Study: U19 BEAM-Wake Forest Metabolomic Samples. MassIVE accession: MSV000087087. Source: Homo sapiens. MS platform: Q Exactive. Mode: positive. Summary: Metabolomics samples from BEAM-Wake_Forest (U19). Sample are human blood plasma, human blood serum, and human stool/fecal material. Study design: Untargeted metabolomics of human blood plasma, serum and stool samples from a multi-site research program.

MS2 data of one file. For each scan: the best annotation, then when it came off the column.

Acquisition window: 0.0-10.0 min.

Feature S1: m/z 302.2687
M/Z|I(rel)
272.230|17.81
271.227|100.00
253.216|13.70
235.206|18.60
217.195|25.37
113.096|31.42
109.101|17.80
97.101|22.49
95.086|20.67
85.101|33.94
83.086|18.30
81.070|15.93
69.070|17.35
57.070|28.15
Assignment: The ion is C17H36NO3+. Estimated probability 1.00. Retention time: 6.4 min.
Peak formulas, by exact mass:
271.227 C16H31O3+ loss of CH5N
253.216 C16H29O2+ loss of CH7NO
235.206 C16H27O+ loss of CH9NO2
217.195 C16H25+ loss of CH11NO3
113.096 C7H13O+
109.101 C8H13+
97.101 C7H13+
95.086 C7H11+
85.101 C6H13+
83.086 C6H11+
81.070 C6H9+
69.070 C5H9+
57.070 C4H9+

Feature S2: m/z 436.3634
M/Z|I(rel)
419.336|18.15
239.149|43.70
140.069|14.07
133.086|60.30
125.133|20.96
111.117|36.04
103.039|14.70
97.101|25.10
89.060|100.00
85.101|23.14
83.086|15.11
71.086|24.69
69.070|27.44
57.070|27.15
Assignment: C23H50NO6+; most likely C23H46O6 as [M+NH4]+. No structure assigned. Class: Organooxygen compounds. Estimated probability 0.94. Retention time: 5.8 min.
Peak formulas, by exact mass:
419.336 C23H47O6+ loss of NH3
239.149 C10H23O6+
125.133 C9H17+
111.117 C8H15+
103.039 C4H7O3+
97.101 C7H13+
85.101 C6H13+
83.086 C6H11+
71.086 C5H11+
69.070 C5H9+
57.070 C4H9+
Ranked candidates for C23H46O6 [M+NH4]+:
CCCCCCCCCCCC1COCCOCCOCCOCCOCCO1 (in silico), p=7%
CCCCCCCCCCCC=COCCOCCOCCOCCOCCO (in silico), p=5%
other, p=88%

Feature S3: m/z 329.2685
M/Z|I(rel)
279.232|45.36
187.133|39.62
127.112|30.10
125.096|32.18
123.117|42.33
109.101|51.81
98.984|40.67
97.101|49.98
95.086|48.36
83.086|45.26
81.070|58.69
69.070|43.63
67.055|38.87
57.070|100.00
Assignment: C19H37O4+; most likely C19H36O4 as [M+H]+. No structure assigned. Class: Fatty Acyls. Estimated probability 0.81. Retention time: 5.9 min.
Peak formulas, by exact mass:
279.232 C18H31O2+ loss of CH6O2
187.133 C10H19O3+
127.112 C8H15O+
125.096 C8H13O+
123.117 C9H15+
109.101 C8H13+
97.101 C7H13+
95.086 C7H11+
83.086 C6H11+
81.070 C6H9+
69.070 C5H9+
67.055 C5H7+
57.070 C4H9+

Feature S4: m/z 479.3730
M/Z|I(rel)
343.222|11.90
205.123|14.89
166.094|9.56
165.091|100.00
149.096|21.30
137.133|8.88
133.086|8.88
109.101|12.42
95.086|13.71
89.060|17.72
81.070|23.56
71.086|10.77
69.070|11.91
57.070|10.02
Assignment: The ion is C29H51O5+. Estimated probability 0.98. Retention time: 5.5 min.
Peak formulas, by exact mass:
205.123 C13H17O2+
165.091 C10H13O2+
149.096 C10H13O+
137.133 C10H17+
109.101 C8H13+
95.086 C7H11+
81.070 C6H9+
71.086 C5H11+
69.070 C5H9+
57.070 C4H9+

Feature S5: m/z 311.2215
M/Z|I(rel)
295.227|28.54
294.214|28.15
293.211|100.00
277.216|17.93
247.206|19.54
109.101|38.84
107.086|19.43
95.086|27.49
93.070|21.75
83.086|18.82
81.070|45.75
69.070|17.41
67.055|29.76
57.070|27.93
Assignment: Level 3: related to the [M+H-H2O]+ ion of 8-hydroxy-8-(3-octyloxiran-2-yl)octanoic acid, CCCCCCCCC1OC1C(O)CCCCCCC(=O)O, with +O -H2 (+13.9793 Da). Ion formula C18H31O4+. The link is tentative. Retention time: 5.2 min.
Peak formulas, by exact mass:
293.211 C18H29O3+ loss of H2O
247.206 C17H27O+ loss of CH2O2 + H2O
109.101 C8H13+
107.086 C8H11+
95.086 C7H11+
93.070 C7H9+
83.086 C6H11+
81.070 C6H9+
69.070 C5H9+
67.055 C5H7+
57.070 C4H9+

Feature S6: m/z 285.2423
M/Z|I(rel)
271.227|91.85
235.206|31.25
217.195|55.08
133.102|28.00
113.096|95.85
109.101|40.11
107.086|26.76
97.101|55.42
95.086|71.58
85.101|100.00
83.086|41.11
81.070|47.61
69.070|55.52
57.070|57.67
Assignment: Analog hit: Methyl 12-hydroxyoctadecanoate | CCCCCCC(O)CCCCCCCCCCC(=O)OC | [M+H]+ | delta -30.0470 | -C2H6. Formula C17H32O3, [M+H]+. The link is tentative. Retention time: 6.4 min.
Peak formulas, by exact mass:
235.206 C16H27O+ loss of CH6O2
217.195 C16H25+ loss of CH8O3
133.102 C10H13+
109.101 C8H13+
107.086 C8H11+
97.101 C7H13+
95.086 C7H11+
85.101 C6H13+
83.086 C6H11+
81.070 C6H9+
69.070 C5H9+
57.070 C4H9+

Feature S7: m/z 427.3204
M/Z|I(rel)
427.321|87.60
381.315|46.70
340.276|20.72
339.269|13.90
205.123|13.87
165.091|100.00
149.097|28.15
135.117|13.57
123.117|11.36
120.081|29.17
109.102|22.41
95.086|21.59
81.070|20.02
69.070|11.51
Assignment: Precursor ion composition C28H43O3+; no structure assigned. Retention time: 6.7 min.
Peak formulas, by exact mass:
427.321 C28H43O3+ (precursor)
381.315 C27H41O+ loss of CH2O2
340.276 C24H36O+•
339.269 C24H35O+ loss of C4H8O2
205.123 C13H17O2+
165.091 C10H13O2+
149.097 C10H13O+
135.117 C10H15+
123.117 C9H15+
109.102 C8H13+
95.086 C7H11+
81.070 C6H9+
69.070 C5H9+

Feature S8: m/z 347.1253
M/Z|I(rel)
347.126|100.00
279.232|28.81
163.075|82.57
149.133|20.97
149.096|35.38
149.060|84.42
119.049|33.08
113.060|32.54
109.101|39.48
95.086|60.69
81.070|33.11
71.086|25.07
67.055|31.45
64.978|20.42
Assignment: The ion is C20H20NaO4+. This ion alone may not settle the call. Estimated probability 0.94. Retention time: 5.4 min.
Peak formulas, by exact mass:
347.126 C20H20NaO4+ (precursor)
163.075 C10H11O2+
149.096 C10H13O+
149.060 C9H9O2+
119.049 C8H7O+
113.060 C6H9O2+
109.101 C8H13+
95.086 C7H11+
81.070 C6H9+
71.086 C5H11+
67.055 C5H7+

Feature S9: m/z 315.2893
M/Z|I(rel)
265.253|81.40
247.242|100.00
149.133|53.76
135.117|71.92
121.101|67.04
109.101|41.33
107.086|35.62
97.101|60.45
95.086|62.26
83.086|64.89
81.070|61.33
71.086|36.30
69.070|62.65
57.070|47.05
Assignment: C19H39O3+; most likely C19H38O3 as [M+H]+. No structure assigned. Class: Fatty Acyls. Estimated probability 0.95. Retention time: 6.7 min.
Peak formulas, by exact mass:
265.253 C18H33O+ loss of CH6O2
247.242 C18H31+ loss of CH8O3
149.133 C11H17+
135.117 C10H15+
121.101 C9H13+
109.101 C8H13+
107.086 C8H11+
97.101 C7H13+
95.086 C7H11+
83.086 C6H11+
81.070 C6H9+
71.086 C5H11+
69.070 C5H9+
57.070 C4H9+

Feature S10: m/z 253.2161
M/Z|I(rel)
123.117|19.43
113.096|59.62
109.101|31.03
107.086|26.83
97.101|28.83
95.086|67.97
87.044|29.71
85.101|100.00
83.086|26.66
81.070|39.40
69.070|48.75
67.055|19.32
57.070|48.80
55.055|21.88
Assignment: The ion is C16H29O2+. Estimated probability 1.00. Retention time: 5.5 min.
Peak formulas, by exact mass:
123.117 C9H15+
113.096 C7H13O+
109.101 C8H13+
107.086 C8H11+
97.101 C7H13+
95.086 C7H11+
87.044 C4H7O2+
85.101 C6H13+
83.086 C6H11+
81.070 C6H9+
69.070 C5H9+
67.055 C5H7+
57.070 C4H9+
55.055 C4H7+

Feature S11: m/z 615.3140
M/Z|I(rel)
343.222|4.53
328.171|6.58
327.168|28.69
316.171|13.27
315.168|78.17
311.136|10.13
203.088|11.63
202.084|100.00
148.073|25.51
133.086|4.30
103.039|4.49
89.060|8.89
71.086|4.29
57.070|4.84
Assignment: C33H44N4NaO6+; most likely C33H44N4O6 as [M+Na]+. No structure assigned. Class: Tetrapyrroles and derivatives. Estimated probability 0.96. Retention time: 5.7 min.
Peak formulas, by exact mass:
343.222 C15H32N2NaO5+
202.084 C10H13NNaO2+
148.073 C7H11NNaO+
103.039 C4H7O3+
71.086 C5H11+
57.070 C4H9+
Ranked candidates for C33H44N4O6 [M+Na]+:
C=CC1=C(C)C(Cc2[nH]c(CC3=C(CCC(=O)O)C(C)C(=CC4NC(=O)C(C)C4CC)N3)c(CCC(=O)O)c2C)NC1=O, p=14%
other, p=86%
